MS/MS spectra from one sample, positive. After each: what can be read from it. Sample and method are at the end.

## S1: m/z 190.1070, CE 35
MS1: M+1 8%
Large, > 10 %: 58.0659 [C3H8N+]; 88.0762 [C4H10NO+]; 172.0968 [C8H14NO3+ (H2O lost)]; 190.1074 [C8H16NO4+ (precursor)]. Small, ≤ 10 %: 69.0342 [C4H5O+]; 71.0736; 72.0814 [C4H10N+]; 73.0292; 81.0342 [C5H5O+]; 84.0449; 84.0812 [C5H10N+]; 85.0289 [C4H5O2+]; 86.0606 [C4H8NO+]; 87.0684; 97.0288 [C5H5O2+ (C3H11NO2 lost)]; 98.0606; 99.0446 [C5H7O2+ (C3H9NO2 lost)]; 100.0760 [C5H10NO+ (C3H6O3 lost)]; 112.0397; 112.0759 [C6H10NO+ (C2H6O3 lost)]; 116.0707 [C5H10NO2+ (C3H6O2 lost)]; 124.0759 [C7H10NO+ (CH6O3 lost)]; 126.0915; 127.0389 [C6H7O3+ (C2H9NO lost)]; 128.0705 [C6H10NO2+ (C2H6O2 lost)]; 130.0864 [C6H12NO2+ (C2H4O2 lost)]; 136.0760; 143.0578; 154.0863 [C8H12NO2+ (2 H2O lost)].
Result: Composition C8H16NO4+; not identified further. Confidence 1.00. Observed at 443 s.

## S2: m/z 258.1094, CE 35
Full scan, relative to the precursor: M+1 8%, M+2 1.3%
Large, > 10 %: 104.1074 [C5H14NO+]; 125.0000 [C2H6O4P+]; 184.0735 [C5H15NO4P+ (C3H6O2 lost)]. Small, ≤ 10 %: 60.0815 [C3H10N+]; 86.0970 [C5H12N+]; 258.1099 [C8H21NO6P+ (precursor)].
Result: [M+H]+ of Glycero-3-phosphocholine (C8H20NO6P); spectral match. O(CC(O)CO)P(=O)([O-])OCC[N+](C)(C)C. Class: Lipids and lipid-like molecules > Glycerophospholipids. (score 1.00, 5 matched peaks). Observed at 439 s.

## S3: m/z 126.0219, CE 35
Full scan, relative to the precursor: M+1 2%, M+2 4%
Large, > 10 %: 108.0117 [C2H6NO2S+ (H2O lost)]; 126.0221 [C2H8NO3S+ (precursor)]. Small, ≤ 10 %: 108.9957 [C2H5O3S+ (NH3 lost)].
Result: [M+H]+ of C2H7NO3S: Taurine, NCCS(=O)(=O)O. Likely class: Organic sulfonic acids and derivatives. Confidence 0.93. Observed at 430 s.
Candidates for C2H7NO3S [M+H]+, with the chance of each: Taurine, NCCS(=O)(=O)O (93%); other (7%)

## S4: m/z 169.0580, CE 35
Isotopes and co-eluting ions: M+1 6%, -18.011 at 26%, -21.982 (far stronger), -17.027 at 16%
Large, > 10 %: 124.0370 [C4H7NNaO2+ (CH3NO lost)]; 151.0478 [C5H8N2NaO2+ (H2O lost)]; 152.0317 [C5H7NNaO3+ (NH3 lost)]; 169.0585 [C5H10N2NaO3+ (precursor)].
Result: [M+Na]+ of C5H10N2O3: Glutamine, NC(=O)CCC(N)C(=O)O. Likely class: Carboxylic acids and derivatives. Confidence 0.94. Observed at 442 s.
Candidates for C5H10N2O3 [M+Na]+, with the chance of each: Glutamine, NC(=O)CCC(N)C(=O)O (94%); other (6%)

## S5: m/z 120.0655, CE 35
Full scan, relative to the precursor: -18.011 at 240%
Large, > 10 %: 56.0503 [C3H6N+ (CH2O2 + H2O lost)]; 74.0607 [C3H8NO+ (CH2O2 lost)]; 102.0553 [C4H8NO2+ (H2O lost)]. Small, ≤ 10 %: 74.0068; 84.0451; 103.0551; 120.0660 [C4H10NO3+ (precursor)].
Result: Likely formula C4H9NO3 ([M+H]+, ion C4H10NO3+). Likely class: Carboxylic acids and derivatives. Confidence 1.00. Observed at 433 s.
Candidates for C4H9NO3 [M+H]+, with the chance of each: threonine, CC(O)C(N)C(=O)O (16%); other (84%)

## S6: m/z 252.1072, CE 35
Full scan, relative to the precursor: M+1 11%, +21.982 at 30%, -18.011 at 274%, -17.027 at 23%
Large, > 10 %: 86.0607 [C4H8NO+]; 90.0556 [C3H8NO2+]; 97.0293 [C5H5O2+]; 102.0554 [C4H8NO2+]; 104.1073 [C5H14NO+]; 126.0226; 127.0393 [C6H7O3+]; 132.1026 [C6H14NO2+]; 143.0584; 168.0670 [C8H10NO3+ (CH8O4 lost)]; 170.0820 [C8H12NO3+ (CH6O4 lost)]; 188.0924 [C8H14NO4+ (CH2O2 + H2O lost)]; 216.0868 [C9H14NO5+ (2 H2O lost)]; 234.0975 [C9H16NO6+ (H2O lost)]. Small, ≤ 10 %: 58.9469; 62.9707; 115.9564; 127.0260; 132.0662 [C5H10NO3+]; 161.0687.
Result: Likely formula C9H17NO7 ([M+H]+, ion C9H18NO7+). Likely class: Carboxylic acids and derivatives. Confidence 0.98. Observed at 430 s.
Candidates for C9H17NO7 [M+H]+, with the chance of each: N-(1-deoxy-fructopyranos-1-yl)-alanine betaine, CC(NCC1(O)OCC(O)C(O)C1O)C(=O)O (6%); CC(NC(C=O)C(O)C(O)C(O)CO)C(=O)O (5%); N-(1-Deoxy-1-fructosyl)alanine, CC(NCC1(O)OC(CO)C(O)C1O)C(=O)O (3%); other (86%)

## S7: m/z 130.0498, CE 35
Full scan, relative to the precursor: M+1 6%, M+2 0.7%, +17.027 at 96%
Large, > 10 %: 84.0450 [C4H6NO+ (CH2O2 lost)]; 86.0488; 90.0555. Small, ≤ 10 %: 85.0483; 86.0602; 86.0969; 87.0558; 114.0666.
Result: Composition C5H8NO3+; not identified further. Another ion of the same compound would help confirm this. Confidence 0.95. Observed at 433 s.

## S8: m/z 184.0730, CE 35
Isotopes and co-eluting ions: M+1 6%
Large, > 10 %: 60.0815 [C3H10N+]; 86.0970 [C5H12N+ (H3PO4 lost)]; 125.0001 [C2H6O4P+ (C3H9N lost)]; 184.0734 [C5H15NO4P+ (precursor)]. Small, ≤ 10 %: 63.9349; 98.9845; 104.1072; 119.0194; 142.1311; 143.0200; 161.0291.
Result: Composition C5H15NO4P+; not identified further. Confidence 1.00. Observed at 427 s.

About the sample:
Sample origin: Homo sapiens
MS platform: Thermo Q Exactive Orbitrap
Time: day 3
Treatment: IL-2 and IL-15 stimulation
Material: primary NK cells from blood
Title: Primary human and mouse NK cell metabolomics
